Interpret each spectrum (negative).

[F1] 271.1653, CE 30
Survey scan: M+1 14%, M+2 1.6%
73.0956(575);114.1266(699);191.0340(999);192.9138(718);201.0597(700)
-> Unassigned. It comes off at 2.0 min.

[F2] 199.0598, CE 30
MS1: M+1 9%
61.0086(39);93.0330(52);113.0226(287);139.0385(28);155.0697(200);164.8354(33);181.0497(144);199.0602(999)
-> C9H11O5-; most likely C9H12O5 as [M-H]-. No structure assigned. (p = 0.83). It comes off at 2.0 min.
Peaks: 93.0330 C6H5O- loss of C3H6O4; 113.0226 C5H5O3- loss of C4H6O2; 139.0385 C7H7O3- loss of C2H4O2; 155.0697 C8H11O3- loss of CO2; 181.0497 C9H9O4- loss of H2O; 199.0602 C9H11O5- (precursor)

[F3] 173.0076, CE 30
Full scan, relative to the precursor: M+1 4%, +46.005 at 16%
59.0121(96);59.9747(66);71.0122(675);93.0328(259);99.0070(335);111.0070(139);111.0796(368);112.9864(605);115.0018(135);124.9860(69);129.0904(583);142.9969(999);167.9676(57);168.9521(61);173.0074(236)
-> [M-H]- of C6H6O6. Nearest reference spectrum Dehydroascorbic acid, O=C1OC(C(O)CO)C(=O)C1=O; the fit is partial, so an isomer is as likely. (Lactones). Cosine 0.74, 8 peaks. It comes off at 1.8 min.
Peaks: 59.0121 C2H3O2- loss of C4H2O4; 71.0122 C3H3O2- loss of C3H2O4; 99.0070 C4H3O3- loss of C2H2O3; 111.0070 C5H3O3- loss of CH2O3; 112.9864 C4HO4- loss of C2H4O2; 115.0018 C4H3O4- loss of C2H2O2; 142.9969 C5H3O5- loss of CH2O; 173.0074 C6H5O6- (precursor)

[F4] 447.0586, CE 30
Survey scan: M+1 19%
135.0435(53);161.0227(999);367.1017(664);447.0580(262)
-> C17H19O12S-; most likely C17H20O12S as [M-H]-. No structure assigned. (p = 0.99). It comes off at 2.0 min.
Peaks: 135.0435 C8H7O2-; 161.0227 C9H5O3-; 367.1017 C17H19O9- loss of SO3; 447.0580 C17H19O12S- (precursor)

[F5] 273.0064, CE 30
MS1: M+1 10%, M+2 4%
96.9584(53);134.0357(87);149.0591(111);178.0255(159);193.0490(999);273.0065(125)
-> C10H9O7S-; most likely C10H10O7S as [M-H]-. No structure assigned. (p = 1.00). It comes off at 2.0 min.
Possible structures for C10H10O7S [M-H]- (probability): ferulic acid 4-sulfate, COc1cc(C=CC(=O)O)ccc1OS(=O)(=O)O (0.48); Isoferulic acid 3-sulfate, COc1ccc(C=CC(=O)O)cc1OS(=O)(=O)O (0.09); other (0.43)
Peaks: 96.9584 HO4S- loss of C10H8O3; 149.0591 C9H9O2- loss of CO5S; 193.0490 C10H9O4- loss of SO3; 273.0065 C10H9O7S- (precursor)

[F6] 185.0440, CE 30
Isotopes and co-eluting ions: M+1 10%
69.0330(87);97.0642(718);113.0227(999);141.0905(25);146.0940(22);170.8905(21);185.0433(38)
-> C8H9O5-; most likely C8H10O5 as [M-H]-. No structure assigned. (p = 0.85). It comes off at 2.0 min.
Possible structures for C8H10O5 [M-H]- (probability): 3-(2,6-dioxooxan-3-yl)propanoic acid, O=C(O)CCC1CCC(=O)OC1=O (0.16); other (0.84)
Peaks: 69.0330 C4H5O- loss of C4H4O4; 97.0642 C6H9O- loss of C2O4; 113.0227 C5H5O3- loss of C3H4O2; 185.0433 C8H9O5- (precursor)

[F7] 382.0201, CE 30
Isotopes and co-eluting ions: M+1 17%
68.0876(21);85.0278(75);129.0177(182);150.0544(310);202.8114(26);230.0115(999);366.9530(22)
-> Unassigned. It comes off at 1.7 min.

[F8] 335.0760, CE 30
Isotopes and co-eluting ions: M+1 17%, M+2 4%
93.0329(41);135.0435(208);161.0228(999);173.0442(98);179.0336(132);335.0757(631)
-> C16H15O8-; most likely C16H16O8 as [M-H]-. No structure assigned. Likely class: Cinnamic acids and derivatives. (p = 0.87). It comes off at 2.1 min.
Possible structures for C16H16O8 [M-H]- (probability): 3-Caffeoylquinic acid lactone, O=C(C=Cc1ccc(O)c(O)c1)OC1CC2(O)CC(OC2=O)C1O (0.10); 4-Caffeoyl-1,5-quinide, O=C(C=Cc1ccc(O)c(O)c1)OC1C(O)CC2(O)CC1OC2=O (0.09); 4-o-caffeoylshikimic acid, O=C(C=Cc1ccc(O)c(O)c1)OC1C(O)C=C(C(=O)O)CC1O (0.04); Dactylifric acid, O=C(C=Cc1ccc(O)c(O)c1)OC1C=C(C(=O)O)CC(O)C1O (0.04); O=C(C=Cc1ccc(O)c(O)c1)OC1CC2(O)CC(O)C1OC2=O (0.03); other (0.70)
Peaks: 93.0329 C6H5O-; 135.0435 C8H7O2-; 161.0228 C9H5O3- loss of C7H10O5; 173.0442 C7H9O5- loss of C9H6O3; 179.0336 C9H7O4- loss of C7H8O4; 335.0757 C16H15O8- (precursor)

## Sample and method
MS platform: Thermo Q Exactive Plus Orbitrap
Study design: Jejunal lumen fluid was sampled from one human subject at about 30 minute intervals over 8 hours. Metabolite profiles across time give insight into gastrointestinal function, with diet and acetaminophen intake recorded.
Run type: pooled QC
Method: HILIC, negative mode
This injection: material: Jejunum
Title: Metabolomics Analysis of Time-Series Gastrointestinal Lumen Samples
